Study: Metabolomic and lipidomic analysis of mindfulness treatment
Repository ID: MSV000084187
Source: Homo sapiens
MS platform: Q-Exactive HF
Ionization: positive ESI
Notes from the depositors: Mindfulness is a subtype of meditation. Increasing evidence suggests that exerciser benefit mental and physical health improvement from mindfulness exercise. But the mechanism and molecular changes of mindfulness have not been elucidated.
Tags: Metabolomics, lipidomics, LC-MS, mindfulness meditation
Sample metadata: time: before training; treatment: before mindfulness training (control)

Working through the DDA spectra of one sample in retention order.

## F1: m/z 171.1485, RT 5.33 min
171.149 (9999) [precursor], 89.071 (8852) [C3H9N2O+ loss of C6H10], 72.045 (7182) [C3H6NO+ loss of C6H13N], 83.086 (1756) [C6H11+ loss of C3H8N2O]
143.068 (668), 55.055 (560) [C4H7+ loss of C5H12N2O], 116.058 (339)
ID: Likely formula C9H18N2O ([M+H]+, ion C9H19N2O+). (p = 0.90).
Possible structures for C9H18N2O [M+H]+ (probability): 3-Cyclohexyl-1,1-dimethylurea, CN(C)C(=O)NC1CCCCC1 28%; not listed 72%

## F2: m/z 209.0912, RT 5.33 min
94.066 (9999) [C6H8N+ loss of C4H5NO3], 146.060 (5751) [C9H8NO+ loss of CH5NO2], 192.065 (4597) [C10H10NO3+ loss of NH3], 136.075 (4314) [C8H10NO+ loss of C2H3NO2]
174.055 (3415) [C10H8NO2+ loss of H2O + NH3], 150.055 (2954) [C8H8NO2+ loss of C2H5NO], 120.045 (2512) [C7H6NO+ loss of C3H7NO2], 74.024 (1699) [C2H4NO2+ loss of C8H9NO]
118.065 (1605) [C8H8N+ loss of C2H5NO3], 99.008 (950) [C4H3O3+ loss of C6H10N2], 163.087 (872) [C9H11N2O+ loss of CH2O2], 164.070 (751) [C9H10NO2+ loss of CH3NO]
104.050 (617) [C7H6N+ loss of C3H7NO3]
ID: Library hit: Kynurenine; C10H12N2O3; [M+H]+; Nc1ccccc1C(=O)CC(N)C(=O)O. A positional isomer or stereoisomer could give the same spectrum.

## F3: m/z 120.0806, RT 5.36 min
120.081 (9999) [precursor], 103.054 (5566) [C8H7+ loss of NH3], 93.070 (1178) [C7H9+ loss of HCN], 91.055 (487) [C7H7+ loss of CH3N]
ID: Composition C8H10N+; not identified further. (p = 1.00)

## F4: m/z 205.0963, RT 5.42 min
188.070 (9999) [C11H10NO2+ loss of NH3], 146.060 (8832) [C9H8NO+ loss of C2H5NO], 144.081 (1706) [C10H10N+ loss of CH3NO2], 118.065 (1291) [C8H8N+ loss of C3H5NO2]
159.092 (944) [C10H11N2+ loss of CH2O2], 170.060 (665) [C11H8NO+ loss of H2O + NH3], 132.081 (605) [C9H10N+ loss of C2H3NO2]
ID: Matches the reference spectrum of Tryptophan. Formula C11H12N2O2, ion [M+H]+, structure C(=O)(O)C(N)Cc1c[nH]c2ccccc12. Could also be O=C(O)CNCc1c[nH]c2ccccc12.

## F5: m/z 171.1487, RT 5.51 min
171.149 (9999) [precursor], 89.071 (8129) [C3H9N2O+ loss of C6H10], 72.045 (6972) [C3H6NO+ loss of C6H13N], 83.086 (1836) [C6H11+ loss of C3H8N2O]
55.055 (627) [C4H7+ loss of C5H12N2O]
ID: Likely formula C9H18N2O ([M+H]+, ion C9H19N2O+). (p = 0.91).
Possible structures for C9H18N2O [M+H]+ (probability): 3-Cyclohexyl-1,1-dimethylurea, CN(C)C(=O)NC1CCCCC1 28%; not listed 72%

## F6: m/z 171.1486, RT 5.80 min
171.149 (9999) [precursor], 89.071 (8349) [C3H9N2O+ loss of C6H10], 72.045 (7045) [C3H6NO+ loss of C6H13N], 83.086 (1567) [C6H11+ loss of C3H8N2O]
55.055 (500) [C4H7+ loss of C5H12N2O]
ID: Likely formula C9H18N2O ([M+H]+, ion C9H19N2O+). (p = 0.91).
Possible structures for C9H18N2O [M+H]+ (probability): 3-Cyclohexyl-1,1-dimethylurea, CN(C)C(=O)NC1CCCCC1 28%; not listed 72%

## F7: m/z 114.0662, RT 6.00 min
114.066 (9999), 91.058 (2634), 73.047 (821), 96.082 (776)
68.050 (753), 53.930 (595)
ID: Unassigned.

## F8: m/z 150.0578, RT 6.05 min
104.053 (9999) [C4H10NS+ loss of CH2O2], 56.050 (9604) [C3H6N+ loss of C2H6O2S], 133.032 (7031) [C5H9O2S+ loss of NH3], 61.011 (4970) [C2H5S+ loss of C3H7NO2]
102.055 (3064) [C4H8NO2+ loss of CH4S], 87.027 (1549) [C4H7S+ loss of CH5NO2], 150.058 (1110) [precursor], 74.061 (792) [C3H8NO+ loss of C2H4OS]
74.024 (573) [C2H4NO2+ loss of C3H8S], 85.029 (443) [C4H5O2+ loss of CH7NS]
ID: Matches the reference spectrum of Methionine. Formula C5H11NO2S, ion [M+H]+, structure CSCCC(N)C(=O)O. Stereochemistry is not determined.

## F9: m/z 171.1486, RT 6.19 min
171.149 (9999) [precursor], 89.071 (7773) [C3H9N2O+ loss of C6H10], 72.045 (6244) [C3H6NO+ loss of C6H13N], 83.086 (1535) [C6H11+ loss of C3H8N2O]
55.055 (433) [C4H7+ loss of C5H12N2O]
ID: Likely formula C9H18N2O ([M+H]+, ion C9H19N2O+). (p = 0.91).
Possible structures for C9H18N2O [M+H]+ (probability): 3-Cyclohexyl-1,1-dimethylurea, CN(C)C(=O)NC1CCCCC1 28%; not listed 72%

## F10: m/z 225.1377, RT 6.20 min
225.139 (9999) [precursor], 183.091 (1371) [C12H11N2+ loss of C3H6], 169.088 (1258) [C12H11N+•], 166.065 (887) [C12H8N+ loss of C3H9N]
184.112 (330) [C13H14N+ loss of C2H3N], 209.876 (307), 208.112 (271) [C15H14N+ loss of NH3], 132.081 (264) [C9H10N+ loss of C6H7N]
138.968 (217), 210.115 (196) [C14H14N2+•], 100.113 (179), 71.983 (137)
ID: Likely formula C15H16N2 ([M+H]+, ion C15H17N2+). (p = 0.87)

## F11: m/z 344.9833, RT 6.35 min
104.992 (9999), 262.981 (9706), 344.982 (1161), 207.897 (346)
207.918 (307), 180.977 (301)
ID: Unassigned.

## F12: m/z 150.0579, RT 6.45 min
104.053 (9999) [C4H10NS+ loss of CH2O2], 56.050 (9853) [C3H6N+ loss of C2H6O2S], 133.032 (6962) [C5H9O2S+ loss of NH3], 61.011 (4453) [C2H5S+ loss of C3H7NO2]
102.055 (2610) [C4H8NO2+ loss of CH4S], 87.027 (1463) [C4H7S+ loss of CH5NO2], 150.057 (1077) [precursor], 74.024 (538) [C2H4NO2+ loss of C3H8S]
74.061 (417) [C3H8NO+ loss of C2H4OS], 132.101 (394), 122.031 (350)
ID: C5H11NO2S, seen as [M+H]+. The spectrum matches Methionine, CSCCC(N)C(=O)O (MSI level 2).

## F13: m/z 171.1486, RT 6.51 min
171.149 (9999) [precursor], 89.071 (8163) [C3H9N2O+ loss of C6H10], 72.045 (6474) [C3H6NO+ loss of C6H13N], 83.086 (1772) [C6H11+ loss of C3H8N2O]
55.055 (529) [C4H7+ loss of C5H12N2O]
ID: Likely formula C9H18N2O ([M+H]+, ion C9H19N2O+). (p = 0.91).
Possible structures for C9H18N2O [M+H]+ (probability): 3-Cyclohexyl-1,1-dimethylurea, CN(C)C(=O)NC1CCCCC1 28%; not listed 72%

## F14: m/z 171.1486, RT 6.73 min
171.149 (9999) [precursor], 89.071 (7192) [C3H9N2O+ loss of C6H10], 72.045 (6264) [C3H6NO+ loss of C6H13N], 83.086 (1544) [C6H11+ loss of C3H8N2O]
55.055 (474) [C4H7+ loss of C5H12N2O]
ID: Likely formula C9H18N2O ([M+H]+, ion C9H19N2O+). (p = 0.90).
Possible structures for C9H18N2O [M+H]+ (probability): 3-Cyclohexyl-1,1-dimethylurea, CN(C)C(=O)NC1CCCCC1 28%; not listed 72%

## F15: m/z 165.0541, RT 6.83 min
123.044 (9999) [C7H7O2+ loss of C2H2O], 119.049 (4253) [C8H7O+ loss of CH2O2], 95.049 (3464) [C6H7O+ loss of C3H2O2], 142.035 (3415)
119.019 (2556), 147.044 (1905) [C9H7O2+ loss of H2O], 91.055 (890) [C7H7+ loss of C2H2O3], 101.009 (749)
165.053 (567) [precursor], 124.024 (473), 137.029 (395), 160.045 (353)
ID: Composition C9H9O3+; not identified further. (p = 1.00)

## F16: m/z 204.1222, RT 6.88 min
85.029 (9999) [C4H5O2+ loss of C5H13NO2], 204.123 (2971) [precursor], 60.081 (1351) [C3H10N+ loss of C6H8O4], 145.049 (1077) [C6H9O4+ loss of C3H9N]
144.102 (360)
ID: Composition C9H18NO4+; not identified further. Class: Carboxylic acids and derivatives. (p = 1.00)

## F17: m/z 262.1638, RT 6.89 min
85.029 (9999) [C4H5O2+ loss of C8H19NO3], 262.164 (7333) [precursor], 145.049 (2029) [C6H9O4+ loss of C6H15NO], 60.082 (980) [C3H10N+]
144.102 (398), 59.050 (359), 185.080 (305)
ID: acylcarnitine; CAR 5:0;O; C12H23NO5; [M+H]+.

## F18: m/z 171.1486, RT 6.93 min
171.149 (9999) [precursor], 89.071 (7216) [C3H9N2O+ loss of C6H10], 72.045 (6108) [C3H6NO+ loss of C6H13N], 83.086 (1582) [C6H11+ loss of C3H8N2O]
55.055 (507) [C4H7+ loss of C5H12N2O]
ID: Likely formula C9H18N2O ([M+H]+, ion C9H19N2O+). (p = 0.90).
Possible structures for C9H18N2O [M+H]+ (probability): 3-Cyclohexyl-1,1-dimethylurea, CN(C)C(=O)NC1CCCCC1 28%; not listed 72%

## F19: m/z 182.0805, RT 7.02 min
136.075 (9999) [C8H10NO+ loss of CH2O2], 123.044 (4157) [C7H7O2+ loss of C2H5NO], 165.054 (3867) [C9H9O3+ loss of NH3], 119.049 (2661) [C8H7O+ loss of CH5NO2]
147.044 (1921) [C9H7O2+ loss of H2O + NH3], 91.055 (870) [C7H7+ loss of C2H5NO3], 182.080 (447) [precursor], 95.049 (374) [C6H7O+ loss of C3H5NO2]
ID: Neutral formula C9H11NO3 ([M+H]+); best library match Tyrosine, SMILES NC(Cc1ccc(O)cc1)C(=O)O.

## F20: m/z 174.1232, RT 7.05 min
174.124 (9999) [precursor], 87.044 (2499) [C4H7O2+ loss of C3H9N3], 71.061 (1622) [C3H7N2+ loss of C4H9NO2], 104.071 (1000) [C4H10NO2+ loss of C3H6N2]
57.046 (882) [C2H5N2+ loss of C5H11NO2], 86.060 (336) [C4H8NO+ loss of C3H8N2O], 125.071 (205) [C6H9N2O+ loss of CH7NO], 88.087 (201) [C3H10N3+ loss of C4H6O2]
143.082 (175) [C6H11N2O2+ loss of CH5N], 72.081 (142) [C4H10N+ loss of C3H6N2O2], 130.039 (132)
ID: Likely formula C7H15N3O2 ([M+H]+, ion C7H16N3O2+). (p = 0.99).
Possible structures for C7H15N3O2 [M+H]+ (probability): CN=C(NC)NCCCC(=O)O (in silico) 21%; not listed 79%

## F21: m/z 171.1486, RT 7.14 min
171.149 (9999) [precursor], 89.071 (7485) [C3H9N2O+ loss of C6H10], 72.045 (6176) [C3H6NO+ loss of C6H13N], 83.086 (1568) [C6H11+ loss of C3H8N2O]
125.071 (487), 55.055 (352) [C4H7+ loss of C5H12N2O]
ID: Likely formula C9H18N2O ([M+H]+, ion C9H19N2O+). (p = 0.90).
Possible structures for C9H18N2O [M+H]+ (probability): 3-Cyclohexyl-1,1-dimethylurea, CN(C)C(=O)NC1CCCCC1 28%; not listed 72%

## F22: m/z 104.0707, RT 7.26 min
58.066 (9999) [C3H8N+ loss of CH2O2], 60.081 (1294) [C3H10N+ loss of CO2], 104.071 (1240) [precursor]
ID: Likely formula C4H9NO2 ([M+H]+, ion C4H10NO2+). Class: Carboxylic acids and derivatives. (p = 0.98).
Possible structures for C4H9NO2 [M+H]+ (probability): 2-aminobutyric acid, CCC(N)C(=O)O 14%; Dimethylglycine, CN(C)CC(=O)O 4%; N-Ethylglycine, CCNCC(=O)O 3%; not listed 79%

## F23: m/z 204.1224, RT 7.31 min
85.029 (9999) [C4H5O2+ loss of C5H13NO2], 204.123 (3125) [precursor], 60.081 (1400) [C3H10N+ loss of C6H8O4], 145.049 (1106) [C6H9O4+ loss of C3H9N]
144.102 (366)
ID: Composition C9H18NO4+; not identified further. (p = 1.00)

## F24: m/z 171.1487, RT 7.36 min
171.149 (9999) [precursor], 89.071 (8144) [C3H9N2O+ loss of C6H10], 72.045 (6777) [C3H6NO+ loss of C6H13N], 83.086 (1651) [C6H11+ loss of C3H8N2O]
55.055 (568) [C4H7+ loss of C5H12N2O]
ID: Likely formula C9H18N2O ([M+H]+, ion C9H19N2O+). (p = 0.90).
Possible structures for C9H18N2O [M+H]+ (probability): 3-Cyclohexyl-1,1-dimethylurea, CN(C)C(=O)NC1CCCCC1 28%; not listed 72%

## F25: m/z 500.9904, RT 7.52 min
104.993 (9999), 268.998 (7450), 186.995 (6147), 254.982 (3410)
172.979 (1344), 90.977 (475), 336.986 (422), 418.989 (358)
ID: Unassigned.

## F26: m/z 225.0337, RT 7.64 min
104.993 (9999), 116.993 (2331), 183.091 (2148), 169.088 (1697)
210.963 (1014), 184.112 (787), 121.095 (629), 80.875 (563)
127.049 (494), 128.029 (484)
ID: Unknown.

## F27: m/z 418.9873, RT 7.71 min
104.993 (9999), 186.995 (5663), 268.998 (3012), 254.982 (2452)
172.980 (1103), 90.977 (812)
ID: Not annotated.

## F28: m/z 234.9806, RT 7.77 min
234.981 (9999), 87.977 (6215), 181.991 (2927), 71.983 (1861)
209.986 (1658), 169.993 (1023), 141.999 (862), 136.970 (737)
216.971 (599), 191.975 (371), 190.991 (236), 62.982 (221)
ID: Unknown.

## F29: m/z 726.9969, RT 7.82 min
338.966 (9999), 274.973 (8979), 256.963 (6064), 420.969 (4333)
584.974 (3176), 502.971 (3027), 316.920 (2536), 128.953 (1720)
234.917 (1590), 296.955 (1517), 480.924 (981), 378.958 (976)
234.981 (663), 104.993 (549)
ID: Unassigned.

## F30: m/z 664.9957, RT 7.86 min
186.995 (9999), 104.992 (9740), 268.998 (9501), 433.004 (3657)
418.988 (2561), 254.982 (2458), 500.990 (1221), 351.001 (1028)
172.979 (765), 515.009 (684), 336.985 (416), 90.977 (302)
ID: No annotation.

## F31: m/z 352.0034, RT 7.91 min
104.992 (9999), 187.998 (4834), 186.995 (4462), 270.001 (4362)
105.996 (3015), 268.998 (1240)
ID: Not annotated.

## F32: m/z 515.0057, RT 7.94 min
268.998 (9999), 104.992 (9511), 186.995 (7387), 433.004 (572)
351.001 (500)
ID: Unassigned.

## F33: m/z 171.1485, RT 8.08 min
171.149 (9999) [precursor], 89.071 (8168) [C3H9N2O+ loss of C6H10], 72.045 (6435) [C3H6NO+ loss of C6H13N], 83.086 (1647) [C6H11+ loss of C3H8N2O]
55.055 (625) [C4H7+ loss of C5H12N2O]
ID: Likely formula C9H18N2O ([M+H]+, ion C9H19N2O+). (p = 0.91).
Possible structures for C9H18N2O [M+H]+ (probability): 3-Cyclohexyl-1,1-dimethylurea, CN(C)C(=O)NC1CCCCC1 28%; not listed 72%
